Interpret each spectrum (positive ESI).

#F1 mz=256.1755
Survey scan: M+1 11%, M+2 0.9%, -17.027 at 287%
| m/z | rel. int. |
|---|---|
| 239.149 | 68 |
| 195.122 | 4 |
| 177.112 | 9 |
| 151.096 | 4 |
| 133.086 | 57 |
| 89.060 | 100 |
C10H22O6, seen as [M+NH4]+; assigned to pentaethylene glycol, OCCOCCOCCOCCOCCO. Class: Organooxygen compounds. Confidence 0.91. RT = 4.3 min Collision energy 30.
Fragment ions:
239.149 C10H23O6+
195.122 C8H19O5+ (*OCCOCCOCCOCCO)
177.112 C8H17O4+ (*CCOCCOCCOCCO)
151.096 C6H15O4+ (*OCCOCCOCCO)
89.060 C4H9O2+ (*CCOCCO)
Candidates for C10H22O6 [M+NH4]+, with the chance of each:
pentaethylene glycol, OCCOCCOCCOCCOCCO (0.91)
something else (0.09)

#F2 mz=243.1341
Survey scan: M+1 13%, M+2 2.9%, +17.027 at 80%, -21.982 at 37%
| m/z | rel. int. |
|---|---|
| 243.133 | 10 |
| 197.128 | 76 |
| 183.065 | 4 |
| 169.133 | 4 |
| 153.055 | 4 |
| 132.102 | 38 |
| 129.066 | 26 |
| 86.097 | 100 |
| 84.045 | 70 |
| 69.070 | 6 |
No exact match. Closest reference: Pyroglutamylvaline, CC(C)C(NC(=O)C1CCC(=O)N1)C(=O)O ([M+H]+ 229.1183), shifted by +14.0157 (+CH2). Ion C11H19N2O4+, neutral C11H18N2O4. Reads as one more CH2 (methylated form or homolog). The link is tentative. RT = 3.2 min Collision energy 30.
Fragment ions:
243.133 C11H19N2O4+ precursor
197.128 C10H17N2O2+
169.133 C9H17N2O+
132.102 C6H14NO2+
129.066 C5H9N2O2+
86.097 C5H12N+
84.045 C4H6NO+
69.070 C5H9+

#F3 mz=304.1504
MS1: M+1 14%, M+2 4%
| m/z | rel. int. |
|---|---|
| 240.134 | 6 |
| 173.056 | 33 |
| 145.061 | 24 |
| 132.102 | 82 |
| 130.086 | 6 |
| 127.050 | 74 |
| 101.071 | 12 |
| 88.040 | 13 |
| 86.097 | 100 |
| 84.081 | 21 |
Ion C12H22N3O6+, likely [M+H]+ of C12H21N3O6; structure open. Confidence 0.97. RT = 3.9 min Collision energy 30.
Fragment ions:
240.134 C11H18N3O3+
173.056 C6H9N2O4+
145.061 C5H9N2O3+
132.102 C6H14NO2+
130.086 C6H12NO2+
127.050 C5H7N2O2+
101.071 C4H9N2O+
88.040 C3H6NO2+
86.097 C5H12N+
84.081 C5H10N+
Candidates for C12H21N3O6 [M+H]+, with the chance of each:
Gly-Asp-Leu, CC(C)CC(NC(=O)C(CC(=O)O)NC(=O)CN)C(=O)O (0.11)
Gly-Asp-Ile, CCC(C)C(NC(=O)C(CC(=O)O)NC(=O)CN)C(=O)O (0.11)
something else (0.78)

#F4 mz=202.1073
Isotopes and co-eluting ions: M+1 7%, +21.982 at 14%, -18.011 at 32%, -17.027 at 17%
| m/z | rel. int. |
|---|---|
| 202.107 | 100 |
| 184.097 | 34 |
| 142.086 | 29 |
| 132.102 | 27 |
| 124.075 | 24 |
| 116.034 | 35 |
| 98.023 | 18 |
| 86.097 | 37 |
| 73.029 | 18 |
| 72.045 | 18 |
Neutral formula C9H17NO5 ([M+H-H2O]+); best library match pantothenic acid, SMILES CC(C)(CO)C(O)C(=O)NCCC(=O)O. Belongs to Organic oxygen compounds / Organooxygen compounds. RT = 3.4 min Collision energy 30.
Fragment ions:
202.107 C9H16NO4+ precursor
184.097 C9H14NO3+
142.086 C7H12NO2+
132.102 C6H14NO2+
124.075 C7H10NO+
116.034 C4H6NO3+ (*C(=O)NCCC(=O)O)
98.023 C4H4NO2+
86.097 C5H12N+
73.029 C3H5O2+
72.045 C3H6NO+

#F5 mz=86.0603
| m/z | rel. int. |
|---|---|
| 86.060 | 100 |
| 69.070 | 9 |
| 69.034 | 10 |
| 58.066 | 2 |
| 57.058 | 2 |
Ion C4H8NO+, likely [M+H]+ of C4H7NO; structure open. Confidence 0.94. RT = 3.3 min Collision energy 30.
Fragment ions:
86.060 C4H8NO+ precursor
69.034 C4H5O+
58.066 C3H8N+
Candidates, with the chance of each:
2-Pyrrolidinone, OC1=NCCC1 as [M+H]+ (0.12)
gamma-Aminobutyric acid, NCCCC(=O)O as [M+H-H2O]+ (0.04)
something else (0.84)

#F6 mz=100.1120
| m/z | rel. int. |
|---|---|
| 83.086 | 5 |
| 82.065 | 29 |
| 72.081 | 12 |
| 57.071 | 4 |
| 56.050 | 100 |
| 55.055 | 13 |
Ion C6H14N+, likely [M+H]+ of C6H13N; structure open. Confidence 1.00. RT = 2.7 min Collision energy 30.
Fragment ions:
83.086 C6H11+
72.081 C4H10N+
57.071 C4H9+
56.050 C3H6N+
55.055 C4H7+
Candidates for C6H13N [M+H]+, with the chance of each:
Cyclohexylamine, NC1CCCCC1 (0.21)
4-Methylpiperidine, CC1CCNCC1 (0.08)
Hexamethyleneimine, C1CCCNCC1 (0.03)
something else (0.68)

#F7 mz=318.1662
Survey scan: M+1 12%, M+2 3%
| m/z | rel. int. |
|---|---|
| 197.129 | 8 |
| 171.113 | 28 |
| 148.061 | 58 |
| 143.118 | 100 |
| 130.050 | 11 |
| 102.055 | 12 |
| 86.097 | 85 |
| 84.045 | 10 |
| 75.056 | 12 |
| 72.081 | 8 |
Ion C13H24N3O6+, likely [M+H]+ of C13H23N3O6; structure open. Confidence 0.96. RT = 2.8 min Collision energy 30.
Fragment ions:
197.129 C10H17N2O2+
171.113 C8H15N2O2+
148.061 C5H10NO4+
143.118 C7H15N2O+
130.050 C5H8NO3+
102.055 C4H8NO2+
86.097 C5H12N+
84.045 C4H6NO+
75.056 C2H7N2O+
72.081 C4H10N+

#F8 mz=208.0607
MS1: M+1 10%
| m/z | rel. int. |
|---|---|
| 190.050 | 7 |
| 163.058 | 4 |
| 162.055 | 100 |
Ion formula C10H10NO4+; adduct and structure open. Confidence 0.99. RT = 3.8 min Collision energy 30.
Fragment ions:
190.050 C10H8NO3+
162.055 C9H8NO2+

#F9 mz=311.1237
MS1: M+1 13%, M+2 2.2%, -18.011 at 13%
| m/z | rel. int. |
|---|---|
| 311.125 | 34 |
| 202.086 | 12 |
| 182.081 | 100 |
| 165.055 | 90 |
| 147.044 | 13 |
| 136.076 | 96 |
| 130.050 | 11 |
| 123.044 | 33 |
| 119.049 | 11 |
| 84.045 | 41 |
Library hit: Glutamyltyrosine; C14H18N2O6; [M+H]+; c1cc(O)ccc1CC(N=C(O)CCC(N)C(=O)O)C(=O)O. RT = 3.1 min Collision energy 30.
Fragment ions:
311.125 C14H19N2O6+ precursor
202.086 C12H12NO2+
182.081 C9H12NO3+
165.055 C9H9O3+ (*C(Cc1ccc(O)cc1)C(=O)O)
147.044 C9H7O2+
136.076 C8H10NO+ tyrosine immonium
130.050 C5H8NO3+
123.044 C7H7O2+
119.049 C8H7O+
84.045 C4H6NO+

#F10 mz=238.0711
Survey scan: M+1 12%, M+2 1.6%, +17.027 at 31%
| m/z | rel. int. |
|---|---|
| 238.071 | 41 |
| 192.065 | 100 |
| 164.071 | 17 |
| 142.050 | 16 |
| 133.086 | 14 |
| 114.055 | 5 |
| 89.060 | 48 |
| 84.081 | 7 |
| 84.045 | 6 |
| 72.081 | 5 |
Ion C11H12NO5+, likely [M+H]+ of C11H11NO5; structure open. Confidence 0.86. RT = 3.9 min Collision energy 30.
Fragment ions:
238.071 C11H12NO5+ precursor
192.065 C10H10NO3+
164.071 C9H10NO2+
142.050 C6H8NO3+
114.055 C5H8NO2+
84.045 C4H6NO+

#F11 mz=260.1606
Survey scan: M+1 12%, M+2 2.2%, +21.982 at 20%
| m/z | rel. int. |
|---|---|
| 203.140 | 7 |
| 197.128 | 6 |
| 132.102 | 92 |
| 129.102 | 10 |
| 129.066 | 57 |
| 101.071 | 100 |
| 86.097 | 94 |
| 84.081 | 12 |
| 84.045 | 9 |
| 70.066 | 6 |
Ion C11H22N3O4+, likely [M+H]+ of C11H21N3O4; structure open. Class: Carboxylic acids and derivatives. Confidence 0.99. RT = 4.2 min Collision energy 30.
Fragment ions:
203.140 C9H19N2O3+
197.128 C10H17N2O2+
132.102 C6H14NO2+
129.102 C6H13N2O+
129.066 C5H9N2O2+
101.071 C4H9N2O+
86.097 C5H12N+
84.081 C5H10N+
84.045 C4H6NO+
70.066 C4H8N+

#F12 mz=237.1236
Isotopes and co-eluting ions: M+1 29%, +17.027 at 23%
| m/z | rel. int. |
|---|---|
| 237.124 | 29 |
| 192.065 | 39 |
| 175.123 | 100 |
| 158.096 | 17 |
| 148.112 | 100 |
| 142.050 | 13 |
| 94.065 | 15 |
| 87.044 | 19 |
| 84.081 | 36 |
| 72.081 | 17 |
Ion formula C12H17N2O3+; adduct and structure open. Confidence 1.00. RT = 4.0 min Collision energy 30.
Fragment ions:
237.124 C12H17N2O3+ precursor
192.065 C10H10NO3+
175.123 C11H15N2+
158.096 C11H12N+
148.112 C10H14N+
142.050 C6H8NO3+
94.065 C6H8N+
87.044 C4H7O2+
84.081 C5H10N+
72.081 C4H10N+
Candidates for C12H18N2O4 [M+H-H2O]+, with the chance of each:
pyrraline, NC(CCCCn1c(C=O)ccc1CO)C(=O)O (0.25)
something else (0.75)

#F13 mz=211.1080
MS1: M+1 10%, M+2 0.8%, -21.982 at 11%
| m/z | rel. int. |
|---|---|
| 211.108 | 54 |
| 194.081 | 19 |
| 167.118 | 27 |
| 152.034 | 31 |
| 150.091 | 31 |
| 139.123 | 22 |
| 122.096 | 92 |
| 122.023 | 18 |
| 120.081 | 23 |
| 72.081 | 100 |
Ion C10H15N2O3+, likely [M+H]+ of C10H14N2O3; structure open. Confidence 0.91. RT = 4.0 min Collision energy 30.
Fragment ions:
211.108 C10H15N2O3+ precursor
194.081 C10H12NO3+
167.118 C9H15N2O+
152.034 C7H6NO3+
150.091 C9H12NO+
139.123 C8H15N2+
122.096 C8H12N+
122.023 C6H4NO2+
120.081 C8H10N+
72.081 C4H10N+
Candidates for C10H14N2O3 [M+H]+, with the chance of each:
NCCCCn1c(C=O)ccc1C(=O)O (in silico) (0.12)
something else (0.88)

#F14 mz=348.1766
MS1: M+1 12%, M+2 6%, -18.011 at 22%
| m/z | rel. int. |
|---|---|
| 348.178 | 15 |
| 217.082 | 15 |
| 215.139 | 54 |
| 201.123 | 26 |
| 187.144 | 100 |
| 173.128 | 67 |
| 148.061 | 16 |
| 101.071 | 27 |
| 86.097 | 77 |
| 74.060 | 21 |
Ion C14H26N3O7+, likely [M+H]+ of C14H25N3O7; structure open. Class: Polypeptides. Confidence 0.96. RT = 2.6 min Collision energy 30.
Fragment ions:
348.178 C14H26N3O7+ precursor
217.082 C8H13N2O5+
215.139 C10H19N2O3+
201.123 C9H17N2O3+
187.144 C9H19N2O2+
173.128 C8H17N2O2+
148.061 C5H10NO4+
101.071 C4H9N2O+
86.097 C5H12N+
74.060 C3H8NO+

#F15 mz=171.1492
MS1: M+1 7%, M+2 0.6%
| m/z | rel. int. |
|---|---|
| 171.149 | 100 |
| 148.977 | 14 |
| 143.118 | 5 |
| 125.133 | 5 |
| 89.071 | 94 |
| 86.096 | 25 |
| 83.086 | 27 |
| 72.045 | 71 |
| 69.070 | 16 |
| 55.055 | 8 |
Ion C9H19N2O+, likely [M+H]+ of C9H18N2O; structure open. Confidence 0.88. RT = 3.6 min Collision energy 30.
Fragment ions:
171.149 C9H19N2O+ precursor
143.118 C7H15N2O+
89.071 C3H9N2O+
86.096 C5H12N+
83.086 C6H11+
72.045 C3H6NO+
69.070 C5H9+
55.055 C4H7+
Candidates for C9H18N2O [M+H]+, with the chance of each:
3-Cyclohexyl-1,1-dimethylurea, CN(C)C(=O)NC1CCCCC1 (0.27)
something else (0.73)

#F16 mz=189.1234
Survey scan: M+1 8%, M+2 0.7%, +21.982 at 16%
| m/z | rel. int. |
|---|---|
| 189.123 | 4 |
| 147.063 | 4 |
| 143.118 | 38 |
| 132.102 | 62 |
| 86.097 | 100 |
Ion C8H17N2O3+, likely [M+H]+ of C8H16N2O3; structure open. Class: Carboxylic acids and derivatives. Confidence 0.97. RT = 3.6 min Collision energy 30.
Fragment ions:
189.123 C8H17N2O3+ precursor
143.118 C7H15N2O+
132.102 C6H14NO2+
86.097 C5H12N+
Candidates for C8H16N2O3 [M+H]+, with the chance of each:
Gly-Ile, CCC(C)C(NC(=O)CN)C(=O)O (0.16)
Gly-Leu, CC(C)CC(NC(=O)CN)C(=O)O (0.12)
something else (0.72)

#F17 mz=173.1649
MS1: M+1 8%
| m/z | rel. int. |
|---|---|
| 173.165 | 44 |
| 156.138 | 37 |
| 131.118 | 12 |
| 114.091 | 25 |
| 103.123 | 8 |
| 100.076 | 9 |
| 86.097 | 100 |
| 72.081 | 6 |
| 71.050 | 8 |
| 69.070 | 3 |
Ion C9H21N2O+, likely [M+H]+ of C9H20N2O; structure open. Confidence 1.00. RT = 2.4 min Collision energy 30.
Fragment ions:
173.165 C9H21N2O+ precursor
156.138 C9H18NO+
131.118 C6H15N2O+
114.091 C6H12NO+
103.123 C5H15N2+
100.076 C5H10NO+
86.097 C5H12N+
72.081 C4H10N+
71.050 C4H7O+
Candidates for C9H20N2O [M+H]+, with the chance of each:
N-(5-aminopentyl)butanamide, CCCC(=O)NCCCCCN (in silico) (0.10)
N-(5-aminopentyl)-2-methylpropanamide, CC(C)C(=O)NCCCCCN (0.09)
something else (0.81)

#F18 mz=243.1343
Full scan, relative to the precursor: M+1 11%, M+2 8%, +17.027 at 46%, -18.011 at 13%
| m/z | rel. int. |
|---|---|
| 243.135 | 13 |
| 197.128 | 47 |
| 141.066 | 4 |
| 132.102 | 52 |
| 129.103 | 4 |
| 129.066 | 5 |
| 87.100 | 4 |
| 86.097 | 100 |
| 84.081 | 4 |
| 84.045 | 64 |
Ion formula C11H19N2O4+; adduct and structure open. Class: Carboxylic acids and derivatives. Confidence 1.00. RT = 3.8 min Collision energy 30.
Fragment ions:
243.135 C11H19N2O4+ precursor
197.128 C10H17N2O2+
141.066 C6H9N2O2+
132.102 C6H14NO2+
129.103 C6H13N2O+
129.066 C5H9N2O2+
86.097 C5H12N+
84.081 C5H10N+
84.045 C4H6NO+

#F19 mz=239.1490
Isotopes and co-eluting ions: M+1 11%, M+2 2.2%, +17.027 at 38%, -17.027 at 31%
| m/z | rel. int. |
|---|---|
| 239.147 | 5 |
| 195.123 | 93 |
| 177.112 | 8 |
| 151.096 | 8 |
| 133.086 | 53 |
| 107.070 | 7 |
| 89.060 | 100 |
Ion formula C10H23O6+; adduct and structure open. Confidence 1.00. RT = 3.4 min Collision energy 30.
Fragment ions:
239.147 C10H23O6+ precursor
195.123 C8H19O5+
177.112 C8H17O4+
151.096 C6H15O4+
107.070 C4H11O3+
89.060 C4H9O2+

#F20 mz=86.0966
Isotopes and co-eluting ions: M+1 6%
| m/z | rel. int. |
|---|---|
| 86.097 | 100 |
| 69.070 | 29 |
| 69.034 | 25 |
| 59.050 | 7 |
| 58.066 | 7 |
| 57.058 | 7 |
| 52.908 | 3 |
Ion formula C5H12N+; adduct and structure open. Possibly formed in the source. Confidence 1.00. RT = 4.0 min Collision energy 30.
Fragment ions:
86.097 C5H12N+ precursor
69.070 C5H9+
58.066 C3H8N+

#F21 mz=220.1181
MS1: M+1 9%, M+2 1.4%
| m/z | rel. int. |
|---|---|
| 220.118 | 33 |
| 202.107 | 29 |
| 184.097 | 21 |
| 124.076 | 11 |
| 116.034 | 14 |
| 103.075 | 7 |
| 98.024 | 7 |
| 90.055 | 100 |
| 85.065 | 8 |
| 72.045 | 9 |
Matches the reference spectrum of pantothenic acid. Formula C9H17NO5, ion [M+H]+, structure CC(C)(CO)C(O)C(=O)NCCC(=O)O. Compound class: Organic oxygen compounds / Organooxygen compounds. RT = 3.3 min Collision energy 30.
Fragment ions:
220.118 C9H18NO5+ precursor
202.107 C9H16NO4+
184.097 C9H14NO3+
124.076 C7H10NO+
116.034 C4H6NO3+ (*C(=O)NCCC(=O)O)
103.075 C5H11O2+ (*C(O)C(C)(C)CO)
98.024 C4H4NO2+
90.055 C3H8NO2+
85.065 C5H9O+
72.045 C3H6NO+

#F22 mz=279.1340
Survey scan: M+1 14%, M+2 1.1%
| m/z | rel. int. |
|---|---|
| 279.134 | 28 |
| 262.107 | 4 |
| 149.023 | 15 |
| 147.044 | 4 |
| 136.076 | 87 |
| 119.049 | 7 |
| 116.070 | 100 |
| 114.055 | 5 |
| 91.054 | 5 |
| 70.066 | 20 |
Level 2: tyrosyl-proline | C14H18N2O4 | [M+H]+ | NC(Cc1ccc(O)cc1)C(=O)N1CCCC1C(=O)O No standard was run, so an isomer is possible. (Carboxylic acids and derivatives). RT = 3.9 min Collision energy 30.
Fragment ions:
279.134 C14H19N2O4+ precursor
262.107 C14H16NO4+
149.023 C8H5O3+
147.044 C9H7O2+
136.076 C8H10NO+ tyrosine immonium
119.049 C8H7O+
116.070 C5H10NO2+ (*N1CCCC1C(=O)O)
114.055 C5H8NO2+ (*N1CCCC1C(=O)O)
91.054 C7H7+ benzyl/tropylium
70.066 C4H8N+ pyrrolinium (proline/pyrrolidine immonium)

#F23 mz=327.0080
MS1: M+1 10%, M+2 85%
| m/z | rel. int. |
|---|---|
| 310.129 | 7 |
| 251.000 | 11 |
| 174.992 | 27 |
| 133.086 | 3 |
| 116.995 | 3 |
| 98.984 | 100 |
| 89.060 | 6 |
Tentative composition C9H19Cl3O4P+. Confidence 0.80. RT = 2.7 min Collision energy 30.
Candidates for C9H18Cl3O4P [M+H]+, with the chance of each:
Tris(2-chloropropyl) phosphate, CC(Cl)COP(=O)(OCC(C)Cl)OCC(C)Cl (0.19)
Tris(1-chloro-2-propyl)phosphate, CC(CCl)OP(=O)(OC(C)CCl)OC(C)CCl (0.17)
bis(1-chloropropan-2-yl) 2-chloropropyl phosphate, CC(Cl)COP(=O)(OC(C)CCl)OC(C)CCl (0.06)
1-chloropropan-2-yl bis(2-chloropropyl) phosphate, CC(Cl)COP(=O)(OCC(C)Cl)OC(C)CCl (0.04)
Tris(3-chloropropyl) phosphate, O=P(OCCCCl)(OCCCCl)OCCCCl (0.04)
something else (0.50)

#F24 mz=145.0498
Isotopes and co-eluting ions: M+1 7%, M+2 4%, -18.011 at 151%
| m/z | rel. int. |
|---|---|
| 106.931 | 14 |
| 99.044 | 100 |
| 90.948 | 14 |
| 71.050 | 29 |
Ion formula C6H9O4+; adduct and structure open. Confidence 1.00. RT = 2.9 min Collision energy 30.
Fragment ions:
99.044 C5H7O2+
71.050 C4H7O+

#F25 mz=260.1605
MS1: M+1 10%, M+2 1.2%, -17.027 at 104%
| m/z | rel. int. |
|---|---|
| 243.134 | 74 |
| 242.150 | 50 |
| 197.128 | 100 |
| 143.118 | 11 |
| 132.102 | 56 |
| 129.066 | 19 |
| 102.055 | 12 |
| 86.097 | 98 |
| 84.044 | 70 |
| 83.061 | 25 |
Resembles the [M+H]+ spectrum of gamma-Glutamylleucine (CC(C)CC(NC(=O)CCC(N)C(=O)O)C(=O)O, m/z 261.1445); the precursor differs by +HN -O. That gives C11H21N3O4 ([M+H]+). Suggests O replaced by NH (such as acid to amide). The scaffold is a hypothesis. RT = 3.4 min Collision energy 30.
Fragment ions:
243.134 C11H19N2O4+
242.150 C11H20N3O3+
197.128 C10H17N2O2+
132.102 C6H14NO2+
129.066 C5H9N2O2+
102.055 C4H8NO2+
86.097 C5H12N+
84.044 C4H6NO+
83.061 C4H7N2+

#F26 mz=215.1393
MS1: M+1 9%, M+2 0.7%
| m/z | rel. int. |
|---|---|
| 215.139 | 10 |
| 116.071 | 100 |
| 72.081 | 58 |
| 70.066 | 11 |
Neutral formula C10H18N2O3 ([M+H]+); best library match Valylproline, SMILES CC(C)C(N)C(=O)N1CCCC1C(=O)O. Isomers are not excluded. RT = 2.5 min Collision energy 30.
Fragment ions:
215.139 C10H19N2O3+ precursor
116.071 C5H10NO2+ (*N1CCCC1C(=O)O)
72.081 C4H10N+ valine immonium
70.066 C4H8N+ pyrrolinium (proline/pyrrolidine immonium)

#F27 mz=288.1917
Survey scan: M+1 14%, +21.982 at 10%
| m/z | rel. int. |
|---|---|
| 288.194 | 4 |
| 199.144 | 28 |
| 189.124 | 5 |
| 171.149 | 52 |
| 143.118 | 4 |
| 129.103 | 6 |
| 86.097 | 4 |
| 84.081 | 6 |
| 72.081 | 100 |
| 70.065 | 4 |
Ion C13H26N3O4+, likely [M+H]+ of C13H25N3O4; structure open. Confidence 0.98. RT = 2.5 min Collision energy 30.
Fragment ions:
288.194 C13H26N3O4+ precursor
199.144 C10H19N2O2+
189.124 C8H17N2O3+
171.149 C9H19N2O+
143.118 C7H15N2O+
129.103 C6H13N2O+
86.097 C5H12N+
84.081 C5H10N+
72.081 C4H10N+
Candidates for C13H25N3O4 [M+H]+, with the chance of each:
Val-Val-Ala, CC(NC(=O)C(NC(=O)C(N)C(C)C)C(C)C)C(=O)O (0.27)
Val-Ala-Val, CC(NC(=O)C(N)C(C)C)C(=O)NC(C(=O)O)C(C)C (0.07)
something else (0.66)

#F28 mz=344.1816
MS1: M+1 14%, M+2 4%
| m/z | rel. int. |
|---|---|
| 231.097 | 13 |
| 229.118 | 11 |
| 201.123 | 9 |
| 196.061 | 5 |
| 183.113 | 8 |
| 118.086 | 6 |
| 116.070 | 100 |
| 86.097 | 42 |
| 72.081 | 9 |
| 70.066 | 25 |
Ion C15H26N3O6+, likely [M+H]+ of C15H25N3O6; structure open. Class: Polypeptides. Confidence 0.95. RT = 4.2 min Collision energy 30.
Fragment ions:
231.097 C9H15N2O5+
229.118 C10H17N2O4+
201.123 C9H17N2O3+
196.061 C9H10NO4+
183.113 C9H15N2O2+
118.086 C5H12NO2+
116.070 C5H10NO2+
86.097 C5H12N+
72.081 C4H10N+
70.066 C4H8N+
Candidates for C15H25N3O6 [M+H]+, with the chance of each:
Ile-Asp-Pro, CCC(C)C(N)C(=O)NC(CC(=O)O)C(=O)N1CCCC1C(=O)O (0.49)
Leu-Asp-Pro, CC(C)CC(N)C(=O)NC(CC(=O)O)C(=O)N1CCCC1C(=O)O (0.11)
something else (0.40)

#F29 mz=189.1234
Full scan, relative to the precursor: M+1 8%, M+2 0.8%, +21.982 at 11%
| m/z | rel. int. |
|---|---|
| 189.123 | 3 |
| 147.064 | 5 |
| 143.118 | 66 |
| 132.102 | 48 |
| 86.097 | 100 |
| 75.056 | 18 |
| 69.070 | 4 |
Ion C8H17N2O3+, likely [M+H]+ of C8H16N2O3; structure open. Class: Carboxylic acids and derivatives. Confidence 0.97. RT = 3.1 min Collision energy 30.
Fragment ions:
189.123 C8H17N2O3+ precursor
143.118 C7H15N2O+
132.102 C6H14NO2+
86.097 C5H12N+
75.056 C2H7N2O+
Candidates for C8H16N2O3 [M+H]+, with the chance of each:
Gly-Ile, CCC(C)C(NC(=O)CN)C(=O)O (0.15)
Gly-Leu, CC(C)CC(NC(=O)CN)C(=O)O (0.12)
something else (0.73)

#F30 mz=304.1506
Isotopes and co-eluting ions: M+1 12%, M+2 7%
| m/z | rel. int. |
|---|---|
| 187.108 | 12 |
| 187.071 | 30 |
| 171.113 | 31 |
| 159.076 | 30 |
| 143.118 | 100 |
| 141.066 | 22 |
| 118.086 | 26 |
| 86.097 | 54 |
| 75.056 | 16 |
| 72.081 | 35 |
Ion C12H22N3O6+, likely [M+H]+ of C12H21N3O6; structure open. Confidence 0.97. RT = 2.2 min Collision energy 30.
Fragment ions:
187.108 C8H15N2O3+
187.071 C7H11N2O4+
171.113 C8H15N2O2+
159.076 C6H11N2O3+
143.118 C7H15N2O+
141.066 C6H9N2O2+
118.086 C5H12NO2+
86.097 C5H12N+
75.056 C2H7N2O+
72.081 C4H10N+
Candidates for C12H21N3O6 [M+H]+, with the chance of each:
Gly-Ile-Asp, CCC(C)C(NC(=O)CN)C(=O)NC(CC(=O)O)C(=O)O (0.09)
Gly-Leu-Asp, CC(C)CC(NC(=O)CN)C(=O)NC(CC(=O)O)C(=O)O (0.04)
something else (0.87)

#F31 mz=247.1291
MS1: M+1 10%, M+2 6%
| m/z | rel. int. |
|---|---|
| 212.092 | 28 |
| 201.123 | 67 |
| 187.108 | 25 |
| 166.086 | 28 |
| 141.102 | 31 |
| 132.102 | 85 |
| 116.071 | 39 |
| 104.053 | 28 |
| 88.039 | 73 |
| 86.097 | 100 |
C10H18N2O5, seen as [M+H]+. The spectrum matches aspartylleucine, CC(C)CC(NC(=O)C(N)CC(=O)O)C(=O)O (MSI level 2). Stereochemistry is not determined. RT = 3.8 min Collision energy 30.
Fragment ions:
212.092 C10H14NO4+
201.123 C9H17N2O3+
187.108 C8H15N2O3+
166.086 C9H12NO2+
141.102 C7H13N2O+
132.102 C6H14NO2+
116.071 C5H10NO2+
88.039 C3H6NO2+
86.097 C5H12N+

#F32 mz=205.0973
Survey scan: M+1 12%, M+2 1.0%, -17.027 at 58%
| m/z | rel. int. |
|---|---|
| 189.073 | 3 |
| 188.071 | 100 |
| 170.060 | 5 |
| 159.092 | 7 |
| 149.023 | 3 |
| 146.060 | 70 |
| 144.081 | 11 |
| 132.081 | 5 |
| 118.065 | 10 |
[M+H]+ of Tryptophan (C11H12N2O2); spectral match. NC(Cc1c[nH]c2ccccc12)C(=O)O Alternative with the same formula: O=C(O)CNCc1c[nH]c2ccccc12. RT = 3.2 min Collision energy 30.
Fragment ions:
188.071 C11H10NO2+
170.060 C11H8NO+
159.092 C10H11N2+
146.060 C9H8NO+
144.081 C10H10N+
132.081 C9H10N+
118.065 C8H8N+

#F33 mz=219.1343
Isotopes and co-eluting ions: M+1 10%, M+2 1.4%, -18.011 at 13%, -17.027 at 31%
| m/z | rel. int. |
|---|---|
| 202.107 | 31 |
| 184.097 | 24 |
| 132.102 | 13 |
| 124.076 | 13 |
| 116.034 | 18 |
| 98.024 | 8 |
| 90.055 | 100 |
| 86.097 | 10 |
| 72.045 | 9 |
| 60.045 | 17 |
Ion C9H19N2O4+, likely [M+H]+ of C9H18N2O4; structure open. Class: Carboxylic acids and derivatives. Confidence 0.96. RT = 3.3 min Collision energy 30.
Fragment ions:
202.107 C9H16NO4+
184.097 C9H14NO3+
132.102 C6H14NO2+
124.076 C7H10NO+
116.034 C4H6NO3+
98.024 C4H4NO2+
90.055 C3H8NO2+
86.097 C5H12N+
72.045 C3H6NO+
60.045 C2H6NO+
Candidates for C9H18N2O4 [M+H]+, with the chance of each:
Pantothenamide, CC(C)(CO)C(O)C(=O)NCCC(N)=O (0.47)
CC(C)(CN)C(O)C(=O)NCCC(=O)O (0.04)
something else (0.49)

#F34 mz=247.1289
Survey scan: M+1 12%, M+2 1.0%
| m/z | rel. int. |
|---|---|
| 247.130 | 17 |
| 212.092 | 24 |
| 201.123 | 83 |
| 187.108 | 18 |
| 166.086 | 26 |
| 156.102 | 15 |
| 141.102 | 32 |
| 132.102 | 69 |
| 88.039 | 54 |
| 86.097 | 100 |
Putatively aspartylleucine (C10H18N2O5, [M+H]+): CC(C)CC(NC(=O)C(N)CC(=O)O)C(=O)O Regioisomers cannot be ruled out by MS2. RT = 3.3 min Collision energy 30.
Fragment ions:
247.130 C10H19N2O5+ precursor
212.092 C10H14NO4+
201.123 C9H17N2O3+
187.108 C8H15N2O3+
166.086 C9H12NO2+
156.102 C8H14NO2+
141.102 C7H13N2O+
132.102 C6H14NO2+
88.039 C3H6NO2+
86.097 C5H12N+

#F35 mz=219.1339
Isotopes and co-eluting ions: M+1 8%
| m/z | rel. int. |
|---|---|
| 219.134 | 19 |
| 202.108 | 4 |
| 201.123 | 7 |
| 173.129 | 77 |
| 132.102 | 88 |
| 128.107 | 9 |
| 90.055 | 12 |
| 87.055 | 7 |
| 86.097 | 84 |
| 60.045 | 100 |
Level 2: Serylleucine | C9H18N2O4 | [M+H]+ | CC(C)CC(NC(=O)C(N)CO)C(=O)O Isomers are not excluded. RT = 2.7 min Collision energy 30.
Fragment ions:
219.134 C9H19N2O4+ precursor
202.108 C9H16NO4+
201.123 C9H17N2O3+
173.129 C8H17N2O2+
132.102 C6H14NO2+
128.107 C7H14NO+
90.055 C3H8NO2+
87.055 C3H7N2O+
86.097 C5H12N+
60.045 C2H6NO+

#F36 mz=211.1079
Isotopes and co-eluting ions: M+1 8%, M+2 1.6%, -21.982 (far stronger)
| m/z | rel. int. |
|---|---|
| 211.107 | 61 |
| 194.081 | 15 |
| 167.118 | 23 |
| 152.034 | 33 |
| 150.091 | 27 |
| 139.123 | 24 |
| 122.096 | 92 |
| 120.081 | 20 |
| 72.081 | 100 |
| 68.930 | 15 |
Ion C10H15N2O3+, likely [M+H]+ of C10H14N2O3; structure open. Confidence 0.90. RT = 3.2 min Collision energy 30.
Fragment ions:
211.107 C10H15N2O3+ precursor
194.081 C10H12NO3+
167.118 C9H15N2O+
152.034 C7H6NO3+
150.091 C9H12NO+
139.123 C8H15N2+
122.096 C8H12N+
120.081 C8H10N+
72.081 C4H10N+
Candidates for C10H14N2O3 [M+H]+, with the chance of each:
NCCCCn1c(C=O)ccc1C(=O)O (in silico) (0.12)
something else (0.88)

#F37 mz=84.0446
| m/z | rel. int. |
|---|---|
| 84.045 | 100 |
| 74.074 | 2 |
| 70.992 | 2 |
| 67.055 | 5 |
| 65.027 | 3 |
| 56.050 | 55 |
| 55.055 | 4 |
Ion formula C4H6NO+; adduct and structure open. Possibly formed in the source. Confidence 0.99. RT = 4.0 min Collision energy 30.
Fragment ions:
84.045 C4H6NO+ precursor
56.050 C3H6N+

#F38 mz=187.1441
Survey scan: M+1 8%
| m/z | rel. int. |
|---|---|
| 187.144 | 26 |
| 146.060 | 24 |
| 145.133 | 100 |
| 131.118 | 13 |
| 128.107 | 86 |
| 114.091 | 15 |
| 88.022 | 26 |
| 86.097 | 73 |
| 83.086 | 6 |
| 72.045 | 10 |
[M+H]+ of N-(5-acetamidopentyl)acetamide (C9H18N2O2); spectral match. C(C)(=O)NCCCCCNC(C)=O. RT = 4.0 min Collision energy 30.
Fragment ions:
187.144 C9H19N2O2+ precursor
145.133 C7H17N2O+
131.118 C6H15N2O+
128.107 C7H14NO+ (*CCCCCNC(C)=O)
114.091 C6H12NO+ (*CCCCNC(C)=O)
86.097 C5H12N+
72.045 C3H6NO+

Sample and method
Instrument: Thermo Scientific Q Exactive Plus
MassIVE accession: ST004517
